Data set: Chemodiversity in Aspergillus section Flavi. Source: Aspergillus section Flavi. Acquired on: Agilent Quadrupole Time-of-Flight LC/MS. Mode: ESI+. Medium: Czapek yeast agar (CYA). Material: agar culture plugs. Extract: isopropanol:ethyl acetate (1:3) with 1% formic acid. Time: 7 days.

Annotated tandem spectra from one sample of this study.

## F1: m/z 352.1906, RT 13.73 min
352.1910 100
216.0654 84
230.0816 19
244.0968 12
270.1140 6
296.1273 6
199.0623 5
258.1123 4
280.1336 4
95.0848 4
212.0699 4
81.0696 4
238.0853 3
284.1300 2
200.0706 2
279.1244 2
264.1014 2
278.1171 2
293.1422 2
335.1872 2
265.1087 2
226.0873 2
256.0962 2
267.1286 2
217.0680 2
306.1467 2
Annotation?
The ion is C22H26NO3+.
Peaks:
  352.1910: C22H26NO3+ (precursor)
  296.1273: C18H18NO3+ loss of C4H8
  280.1336: C18H18NO2+ loss of C4H8O
  258.1123: C15H16NO3+ loss of C7H10
  244.0968: C14H14NO3+
  230.0816: C13H12NO3+
  216.0654: C12H10NO3+
  212.0699: C13H10NO2+
  95.0848: C7H11+
  81.0696: C6H9+

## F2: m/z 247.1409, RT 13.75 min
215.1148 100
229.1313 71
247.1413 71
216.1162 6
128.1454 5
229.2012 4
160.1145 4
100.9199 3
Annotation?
The ion is C12H20N2NaO2+. Another ion of the same compound would help confirm this.
Peaks:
  247.1413: C12H20N2NaO2+ (precursor)
  229.1313: C12H18N2NaO+ loss of H2O
  215.1148: C11H16N2NaO+ loss of CH4O

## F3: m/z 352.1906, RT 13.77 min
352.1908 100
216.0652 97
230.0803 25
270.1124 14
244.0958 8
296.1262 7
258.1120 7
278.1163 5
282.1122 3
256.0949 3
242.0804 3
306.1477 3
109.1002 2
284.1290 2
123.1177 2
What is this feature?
The ion is C22H26NO3+.
Peaks:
  352.1908: C22H26NO3+ (precursor)
  296.1262: C18H18NO3+ loss of C4H8
  278.1163: C18H16NO2+ loss of C4H10O
  270.1124: C16H16NO3+ loss of C6H10
  258.1120: C15H16NO3+ loss of C7H10
  244.0958: C14H14NO3+
  230.0803: C13H12NO3+
  216.0652: C12H10NO3+

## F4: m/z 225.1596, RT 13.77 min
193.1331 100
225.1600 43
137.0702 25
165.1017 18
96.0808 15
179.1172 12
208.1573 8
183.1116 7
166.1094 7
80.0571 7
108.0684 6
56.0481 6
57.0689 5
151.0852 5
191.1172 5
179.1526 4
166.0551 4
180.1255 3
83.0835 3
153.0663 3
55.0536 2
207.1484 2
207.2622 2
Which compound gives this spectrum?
The ion is C12H21N2O2+. Class: Diazines.
Peaks:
  225.1600: C12H21N2O2+ (precursor)
  193.1331: C11H17N2O+ loss of CH4O
  191.1172: C11H15N2O+ loss of CH6O
  183.1116: C9H15N2O2+ loss of C3H6
  179.1526: C11H19N2+ loss of CH2O2
  179.1172: C10H15N2O+ loss of C2H6O
  165.1017: C9H13N2O+ loss of C3H8O
  151.0852: C8H11N2O+ loss of C4H10O
  137.0702: C7H9N2O+ loss of C5H12O
  96.0808: C6H10N+
  57.0689: C4H9+

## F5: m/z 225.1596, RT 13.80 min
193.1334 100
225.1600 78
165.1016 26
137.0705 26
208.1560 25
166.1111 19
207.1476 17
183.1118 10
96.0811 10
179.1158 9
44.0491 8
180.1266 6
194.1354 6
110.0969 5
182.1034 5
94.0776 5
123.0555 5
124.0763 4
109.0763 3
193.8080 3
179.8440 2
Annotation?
The ion is C12H21N2O2+.
Peaks:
  225.1600: C12H21N2O2+ (precursor)
  208.1560: C12H20N2O+•
  207.1476: C12H19N2O+ loss of H2O
  193.1334: C11H17N2O+ loss of CH4O
  183.1118: C9H15N2O2+ loss of C3H6
  165.1016: C9H13N2O+ loss of C3H8O
  137.0705: C7H9N2O+ loss of C5H12O
  124.0763: C7H10NO+
  123.0555: C6H7N2O+
  110.0969: C7H12N+
  96.0811: C6H10N+
  44.0491: C2H6N+
